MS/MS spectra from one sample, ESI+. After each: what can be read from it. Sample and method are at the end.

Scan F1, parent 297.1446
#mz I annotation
110.0603 4 C6H8NO+
124.0759 9 C7H10NO+
138.0553 4 C7H8NO2+
151.0866 10 C8H11N2O+
208.0978 4 C11H14NO3+
223.1093 5
233.1312 6
234.1127 6 C13H16NO3+
235.1105 6
235.1445 10 C13H19N2O2+
237.1248 4
251.1027 6 C12H15N2O4+
251.1391 10 C13H19N2O3+
252.1221 4
261.1232 19 C14H17N2O3+
262.1076 8 C14H16NO4+
265.1185 4 C13H17N2O4+
279.0981 16
279.1339 46 C14H19N2O4+
280.0821 5
280.1193 14
297.1451 100 C14H21N2O5+ precursor
Annotation: The ion is C14H21N2O5+. Retention time: 141 s.

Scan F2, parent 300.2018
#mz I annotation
87.0442 2
89.0598 100 C4H9O2+ from *CCOCCO
107.0703 2
133.0860 58 C6H13O3+ from *CCOCCOCCO
151.0967 1
159.0819 2
177.1124 16
195.1230 4
222.0768 2
236.0918 3
237.0749 1
239.1494 4 C10H23O6+ from *OCCOCCOCCOCCOCCO
247.0964 2
254.1010 3
264.0872 3
265.0709 1
265.1051 2
282.0980 5
282.1358 2
283.0837 2
283.1248 4
283.1754 50 C12H27O7+
Annotation: [M+NH4]+ of C12H26O7: Hexaethylene glycol, OCCOCCOCCOCCOCCOCCO. Class: Organooxygen compounds. Retention time: 128 s.
Candidates for C12H26O7 [M+NH4]+, with the chance of each: Hexaethylene glycol, OCCOCCOCCOCCOCCOCCO: 0.95 | none of these: 0.05

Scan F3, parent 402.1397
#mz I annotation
99.0443 16 C5H7O2+
141.0547 22 C7H9O3+
201.0910 17 C13H13O2+
229.0868 18 C14H13O3+
231.1016 16 C14H15O3+
257.0811 20 C15H13O4+
259.0965 21 C15H15O4+
275.0916 34 C15H15O5+
285.1124 19
293.1022 22 C15H17O6+
303.0866 46 C16H15O6+
303.1226 26
321.0973 67 C16H17O7+
321.1339 16
331.0814 31 C17H15O7+
331.1178 28
339.1085 32 C16H19O8+
349.0920 67 C17H17O8+
349.1293 38
367.1033 100 C17H19O9+
367.1401 23
385.1130 43 C17H21O10+
Annotation: Ion C17H24NO10+, likely [M+NH4]+ of C17H20O10; structure open. Retention time: 129 s.

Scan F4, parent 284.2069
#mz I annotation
89.0599 66 C4H9O2+
90.0633 4
97.0285 5 C5H5O2+
101.0600 4
110.0602 4
133.0861 60 C6H13O3+
151.0967 6 C6H15O4+
177.1125 7
178.0856 4
186.1129 8 C9H16NO3+
195.1242 4
220.0969 7
222.1112 5
238.1067 10
239.1494 100 C10H23O6+
248.0917 9
248.1277 4
266.0663 6
266.1031 17
266.1406 7
266.1766 5
267.1344 20
Annotation: Ion C12H30NO6+, likely [M+NH4]+ of C12H26O6; structure open. Class: Organooxygen compounds. Retention time: 127 s.
Candidates for C12H26O6 [M+NH4]+, with the chance of each: 3,6,9,12,15-Pentaoxaheptadecan-1-ol, CCOCCOCCOCCOCCOCCO: 0.41 | none of these: 0.59

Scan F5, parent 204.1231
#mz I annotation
81.0701 34 C6H9+
88.0759 8
95.0856 9 C7H11+
97.0649 10 C6H9O+
99.0805 18 C6H11O+
109.0649 34 C7H9O+
112.0758 16
123.0805 17 C8H11O+
124.0758 6
126.0914 43
127.0754 26 C7H11O2+
129.0911 11 C7H13O2+
140.0706 9
141.0911 100 C8H13O2+
144.1020 10
151.0755 50 C9H11O2+
154.0864 36 C8H12NO2+
158.1177 7 C8H16NO2+
169.0861 89 C9H13O3+
176.0736 6
187.0967 35 C9H15O4+
204.1223 24 C9H18NO4+ precursor
Annotation: The ion is C9H18NO4+. Retention time: 140 s.

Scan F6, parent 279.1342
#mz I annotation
116.0707 6 C5H10NO2+
136.0759 6 C8H10NO+
147.0919 2 C9H11N2+
149.0237 2 C8H5O3+
190.0862 2 C11H12NO2+
216.1028 2 C13H14NO2+
217.1344 2 C13H17N2O+
218.0814 2 C12H12NO3+
219.1155 2
233.0955 2
233.1297 5
234.1119 3 C13H16NO3+
235.1077 2 C12H15N2O3+
235.1445 3 C13H19N2O2+
243.1133 3 C14H15N2O2+
244.0949 2
247.1082 2 C13H15N2O3+
261.0883 4
261.1239 19 C14H17N2O3+
262.0714 2
262.1080 4 C14H16NO4+
279.1354 100 C14H19N2O4+ precursor
Annotation: The ion is C14H19N2O4+. Retention time: 131 s.

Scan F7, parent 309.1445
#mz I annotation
110.0603 3 C6H8NO+
124.0759 4 C7H10NO+
126.0221 4
184.0974 4 C9H14NO3+
220.0971 3 C12H14NO3+
245.1321 3
246.0761 5 C13H12NO4+
246.1128 6 C14H16NO3+
247.1455 4
249.1240 4 C13H17N2O3+
263.1028 6 C13H15N2O4+
263.1391 7 C14H19N2O3+
264.0872 4 C13H14NO5+
264.1224 4 C14H18NO4+
273.0866 4
273.1227 6 C15H17N2O3+
274.1071 5 C15H16NO4+
291.0982 27
291.1342 35 C15H19N2O4+
292.0821 8
292.1205 10
309.1458 100 C15H21N2O5+ precursor
Annotation: The ion is C15H21N2O5+. Retention time: 140 s.

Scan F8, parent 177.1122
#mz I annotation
75.0444 3
85.0287 2
87.0442 2
89.0599 34 C4H9O2+
91.0543 2
93.0700 1
99.0441 3
101.0598 3
105.0697 2
113.0599 2
115.0755 3
117.0547 100 C5H9O3+
120.0811 1
128.9508 1
131.0857 4
133.0862 2
135.0805 2
149.0235 4
149.0959 2
159.0655 16
159.0917 2
177.1132 7 C8H17O4+ precursor
Annotation: Ion C8H17O4+, likely [M+H]+ of C8H16O4; structure open. Retention time: 149 s.
Candidates for C8H16O4 [M+H]+, with the chance of each: Metaldehyde, CC1OC(C)OC(C)OC(C)O1: 0.16 | (1-hydroxy-3-propoxypropan-2-yl) acetate, CCCOCC(CO)OC(C)=O: 0.04 | 2-propan-2-yloxyoxane-3,4-diol, CC(C)OC1OCCC(O)C1O: 0.04 | none of these: 0.76

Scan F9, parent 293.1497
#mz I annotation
95.0493 2 C6H7O+
97.0648 1 C6H9O+
101.0599 1 C5H9O2+
108.0809 2 C7H10N+
113.0597 1 C6H9O2+
122.0600 1 C7H8NO+
135.0915 3 C8H11N2+
136.0759 4 C8H10NO+
153.0553 1 C8H9O3+
154.0867 3 C8H12NO2+
230.0806 1 C13H12NO3+
231.1138 2 C13H15N2O2+
247.1070 3 C13H15N2O3+
247.1440 5 C14H19N2O2+
257.1382 2
261.1237 1 C14H17N2O3+
263.1396 4 C14H19N2O3+
275.1027 5
275.1389 9 C15H19N2O3+
276.0867 1
276.1210 1
293.1500 100 C15H21N2O4+ precursor
Annotation: The ion is C15H21N2O4+. Retention time: 148 s.

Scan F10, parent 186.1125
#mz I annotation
81.0701 3
83.0856 2
85.0650 10 C5H9O+
88.0758 8 C4H10NO+
93.0700 8 C7H9+
95.0493 3
97.0649 9 C6H9O+
99.0441 10 C5H7O2+
109.0648 4
111.0805 57 C7H11O+
113.0598 7 C6H9O2+
123.0805 4 C8H11O+
126.0550 3
126.0914 10 C7H12NO+
127.0753 2
137.0598 17 C8H9O2+
140.1070 5 C8H14NO+
151.0755 6 C9H11O2+
155.0704 14 C8H11O3+
158.0814 3
168.1020 100 C9H14NO2+
186.1126 87 C9H16NO3+ precursor
Annotation: The ion is C9H16NO3+. Retention time: 147 s.

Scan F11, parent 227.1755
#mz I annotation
79.0545 2 C6H7+
96.0808 19 C6H10N+
97.0649 1
113.1074 3 C6H13N2+
114.0914 13 C6H12NO+
115.0755 1
126.0551 1 C6H8NO2+
209.1314 1
209.1650 23 C12H21N2O+
227.1756 100 C12H23N2O2+ precursor
Annotation: The ion is C12H23N2O2+. Retention time: 142 s.

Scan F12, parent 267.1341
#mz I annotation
105.0698 2 C8H9+
124.0757 2 C7H10NO+
133.0651 3 C9H9O+
138.0915 11 C8H12NO+
161.0964 2 C11H13O+
176.0707 4 C10H10NO2+
178.0861 4 C10H12NO2+
180.1022 3 C10H14NO2+
189.1037 4
203.1202 3
204.1019 4 C12H14NO2+
207.1142 3
208.0967 5 C11H14NO3+
221.1301 5
222.1120 4 C12H16NO3+
231.1149 5
232.0966 3 C13H14NO3+
235.1083 3 C12H15N2O3+
249.0874 12
249.1236 37 C13H17N2O3+
250.1059 7
267.1343 100 C13H19N2O4+ precursor
Annotation: The ion is C13H19N2O4+. Retention time: 135 s.

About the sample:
Source given for the study: environmental samples
Instrument: Q Exactive
Setting: coral reef
Material: reef water dissolved organic matter
Dataset: Moorea2021 Diel PearlJam Recharge
